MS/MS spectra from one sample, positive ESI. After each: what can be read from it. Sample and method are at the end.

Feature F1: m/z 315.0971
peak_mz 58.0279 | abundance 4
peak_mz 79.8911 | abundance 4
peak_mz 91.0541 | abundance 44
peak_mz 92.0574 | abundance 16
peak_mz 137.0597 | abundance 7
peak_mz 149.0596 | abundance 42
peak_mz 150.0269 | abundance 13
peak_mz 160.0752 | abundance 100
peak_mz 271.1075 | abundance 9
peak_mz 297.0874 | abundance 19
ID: Peaks explained: 160.0752 C10H10NO+, 149.0596 C9H9O2+, 91.0541 C7H7+. Ion formula probably C16H15N2O5+. Estimated probability 0.66. Observed at 8.5 min.

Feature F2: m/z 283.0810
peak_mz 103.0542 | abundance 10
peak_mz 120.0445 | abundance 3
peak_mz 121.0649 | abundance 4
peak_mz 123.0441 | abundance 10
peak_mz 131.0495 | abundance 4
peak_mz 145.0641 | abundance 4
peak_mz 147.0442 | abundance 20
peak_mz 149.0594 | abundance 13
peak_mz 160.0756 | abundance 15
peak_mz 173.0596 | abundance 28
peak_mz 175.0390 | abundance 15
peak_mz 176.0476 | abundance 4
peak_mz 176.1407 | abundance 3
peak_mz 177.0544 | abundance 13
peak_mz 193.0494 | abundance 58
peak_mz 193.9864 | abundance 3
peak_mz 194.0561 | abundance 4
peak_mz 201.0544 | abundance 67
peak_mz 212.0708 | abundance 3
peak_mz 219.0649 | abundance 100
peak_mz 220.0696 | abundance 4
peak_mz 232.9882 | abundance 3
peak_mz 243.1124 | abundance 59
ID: Main product ions: 219.0649 C12H11O4+, 201.0544 C12H9O3+, 193.0494 C10H9O4+, 173.0596 C11H9O2+. Ion C13H15O7+, likely [M+H]+ of C13H14O7; structure open. Estimated probability 0.91. Observed at 8.5 min.

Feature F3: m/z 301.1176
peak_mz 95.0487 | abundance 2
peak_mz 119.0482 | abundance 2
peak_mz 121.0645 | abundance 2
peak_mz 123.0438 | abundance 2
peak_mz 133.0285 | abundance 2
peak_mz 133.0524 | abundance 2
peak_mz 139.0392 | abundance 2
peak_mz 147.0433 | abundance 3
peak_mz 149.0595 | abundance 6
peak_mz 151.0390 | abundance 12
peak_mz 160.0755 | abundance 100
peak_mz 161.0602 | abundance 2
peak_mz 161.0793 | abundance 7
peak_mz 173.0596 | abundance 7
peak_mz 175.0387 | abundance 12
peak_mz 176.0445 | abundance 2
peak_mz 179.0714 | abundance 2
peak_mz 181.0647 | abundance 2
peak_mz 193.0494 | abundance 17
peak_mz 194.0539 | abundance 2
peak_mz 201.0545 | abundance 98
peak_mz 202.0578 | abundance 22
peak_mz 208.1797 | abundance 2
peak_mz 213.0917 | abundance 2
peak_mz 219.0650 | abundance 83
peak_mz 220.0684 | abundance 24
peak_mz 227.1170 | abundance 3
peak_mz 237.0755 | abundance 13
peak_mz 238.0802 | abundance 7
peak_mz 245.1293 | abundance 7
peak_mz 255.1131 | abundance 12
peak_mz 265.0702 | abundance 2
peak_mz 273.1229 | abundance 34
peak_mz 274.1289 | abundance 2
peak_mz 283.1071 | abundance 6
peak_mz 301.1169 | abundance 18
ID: Fragments: 201.0545 C12H9O3+, 160.0755 C10H10NO+. Ion C16H17N2O4+, likely [M+H]+ of C16H16N2O4; structure open. Estimated probability 0.81. Observed at 8.5 min.

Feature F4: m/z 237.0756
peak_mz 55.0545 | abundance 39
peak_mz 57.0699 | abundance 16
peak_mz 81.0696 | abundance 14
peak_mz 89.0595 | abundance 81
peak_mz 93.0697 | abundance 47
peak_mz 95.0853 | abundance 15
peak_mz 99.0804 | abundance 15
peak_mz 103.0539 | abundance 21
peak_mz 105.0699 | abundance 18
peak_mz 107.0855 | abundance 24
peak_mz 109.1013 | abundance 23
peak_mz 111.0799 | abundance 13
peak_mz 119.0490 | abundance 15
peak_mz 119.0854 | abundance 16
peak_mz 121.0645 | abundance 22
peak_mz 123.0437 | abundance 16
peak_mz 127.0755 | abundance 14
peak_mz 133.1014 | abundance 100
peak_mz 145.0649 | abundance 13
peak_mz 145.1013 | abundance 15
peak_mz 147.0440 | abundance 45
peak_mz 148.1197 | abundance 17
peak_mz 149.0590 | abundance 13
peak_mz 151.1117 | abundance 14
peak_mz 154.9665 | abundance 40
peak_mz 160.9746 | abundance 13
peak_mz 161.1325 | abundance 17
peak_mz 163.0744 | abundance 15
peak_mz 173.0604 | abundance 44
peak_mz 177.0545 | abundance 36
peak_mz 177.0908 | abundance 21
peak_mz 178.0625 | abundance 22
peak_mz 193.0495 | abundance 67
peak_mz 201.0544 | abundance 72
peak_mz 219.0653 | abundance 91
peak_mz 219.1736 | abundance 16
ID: Fragment formulas: 219.0653 C12H11O4+, 201.0544 C12H9O3+, 193.0495 C10H9O4+, 89.0595 C4H9O2+. Ion C12H13O5+, likely [M+H]+ of C12H12O5; structure open. Estimated probability 0.95. Observed at 8.6 min.

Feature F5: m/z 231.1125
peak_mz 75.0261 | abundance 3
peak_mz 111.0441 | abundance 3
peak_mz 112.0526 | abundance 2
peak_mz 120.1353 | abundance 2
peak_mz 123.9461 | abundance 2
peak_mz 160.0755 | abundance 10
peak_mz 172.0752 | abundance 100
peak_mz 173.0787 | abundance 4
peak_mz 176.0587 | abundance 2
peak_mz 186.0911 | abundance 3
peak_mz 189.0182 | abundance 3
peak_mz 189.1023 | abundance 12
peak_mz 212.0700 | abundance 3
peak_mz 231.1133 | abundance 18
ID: Main product ions: 189.1023 C11H13N2O+, 172.0752 C11H10NO+, 160.0755 C10H10NO+. Ion C13H15N2O2+, likely [M+H]+ of C13H14N2O2; structure open. Estimated probability 0.82. Observed at 8.6 min.

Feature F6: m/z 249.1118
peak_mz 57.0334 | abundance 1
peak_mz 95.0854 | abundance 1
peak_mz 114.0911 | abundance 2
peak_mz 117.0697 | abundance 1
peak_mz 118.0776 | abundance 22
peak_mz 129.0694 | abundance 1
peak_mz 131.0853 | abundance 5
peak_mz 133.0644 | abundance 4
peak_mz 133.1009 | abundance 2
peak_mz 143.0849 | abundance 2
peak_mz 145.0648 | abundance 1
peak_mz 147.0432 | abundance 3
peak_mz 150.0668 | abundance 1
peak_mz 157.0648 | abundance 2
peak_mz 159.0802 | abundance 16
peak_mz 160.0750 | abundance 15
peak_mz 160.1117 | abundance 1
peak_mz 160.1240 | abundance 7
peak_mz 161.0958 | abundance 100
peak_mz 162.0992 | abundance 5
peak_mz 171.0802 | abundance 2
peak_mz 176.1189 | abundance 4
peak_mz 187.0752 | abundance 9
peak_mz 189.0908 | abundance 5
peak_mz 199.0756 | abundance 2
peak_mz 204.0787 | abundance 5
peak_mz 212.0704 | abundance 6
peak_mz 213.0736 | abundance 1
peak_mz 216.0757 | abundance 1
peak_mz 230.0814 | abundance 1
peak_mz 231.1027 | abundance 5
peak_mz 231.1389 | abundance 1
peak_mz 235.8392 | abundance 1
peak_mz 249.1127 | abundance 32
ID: Peaks explained: 187.0752 C12H11O2+, 161.0958 C11H13O+, 159.0802 C11H11O+. The ion is C14H17O4+. Estimated probability 0.99. Observed at 8.6 min.

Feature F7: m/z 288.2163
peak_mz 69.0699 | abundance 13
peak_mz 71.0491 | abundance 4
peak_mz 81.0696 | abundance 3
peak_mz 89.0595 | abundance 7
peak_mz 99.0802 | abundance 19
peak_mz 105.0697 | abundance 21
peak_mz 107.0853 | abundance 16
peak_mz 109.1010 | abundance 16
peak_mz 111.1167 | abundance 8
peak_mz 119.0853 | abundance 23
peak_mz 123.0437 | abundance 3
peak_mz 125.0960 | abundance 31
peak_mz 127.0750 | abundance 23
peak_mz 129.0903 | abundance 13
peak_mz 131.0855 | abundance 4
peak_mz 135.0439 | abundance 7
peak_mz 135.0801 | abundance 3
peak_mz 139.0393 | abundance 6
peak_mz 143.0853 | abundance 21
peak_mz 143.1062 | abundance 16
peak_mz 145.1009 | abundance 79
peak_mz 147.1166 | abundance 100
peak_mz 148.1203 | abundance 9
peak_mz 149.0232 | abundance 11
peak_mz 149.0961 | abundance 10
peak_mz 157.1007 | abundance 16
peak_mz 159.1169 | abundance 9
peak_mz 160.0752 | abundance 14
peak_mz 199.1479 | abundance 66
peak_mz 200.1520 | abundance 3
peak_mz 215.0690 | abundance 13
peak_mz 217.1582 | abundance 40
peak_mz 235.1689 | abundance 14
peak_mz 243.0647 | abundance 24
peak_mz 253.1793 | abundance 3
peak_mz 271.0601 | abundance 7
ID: Main product ions: 217.1582 C15H21O+, 199.1479 C15H19+, 147.1166 C11H15+, 145.1009 C11H13+, 125.0960 C8H13O+, 119.0853 C9H11+. Ion C15H30NO4+, likely [M+NH4]+ of C15H26O4; structure open. Estimated probability 0.98. Observed at 8.6 min.

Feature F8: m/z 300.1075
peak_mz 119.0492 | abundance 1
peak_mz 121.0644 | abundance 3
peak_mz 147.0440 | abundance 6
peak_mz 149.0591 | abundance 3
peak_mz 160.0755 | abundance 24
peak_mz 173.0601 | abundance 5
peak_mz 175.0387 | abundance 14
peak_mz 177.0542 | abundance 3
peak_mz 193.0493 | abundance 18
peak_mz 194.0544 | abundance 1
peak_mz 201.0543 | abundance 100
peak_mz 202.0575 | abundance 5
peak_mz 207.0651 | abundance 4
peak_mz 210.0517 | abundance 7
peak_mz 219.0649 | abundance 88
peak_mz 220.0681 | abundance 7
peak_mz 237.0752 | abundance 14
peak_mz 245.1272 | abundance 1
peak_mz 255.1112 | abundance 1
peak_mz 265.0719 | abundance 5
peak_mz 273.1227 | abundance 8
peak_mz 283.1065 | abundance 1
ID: Assigned ions: 219.0649 C12H11O4+, 201.0543 C12H9O3+, 193.0493 C10H9O4+, 160.0755 C10H10NO+. The ion is C13H18NO7+. Estimated probability 1.00. Observed at 8.6 min.

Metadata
Organisms in the study include: Aspergillaceae sp., Meruliaceae sp.
Mass spectrometer: Q Exactive Plus
Sample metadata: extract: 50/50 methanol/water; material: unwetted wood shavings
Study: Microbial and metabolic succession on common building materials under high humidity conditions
Tags: metabolomics, built environment, wood
Accession: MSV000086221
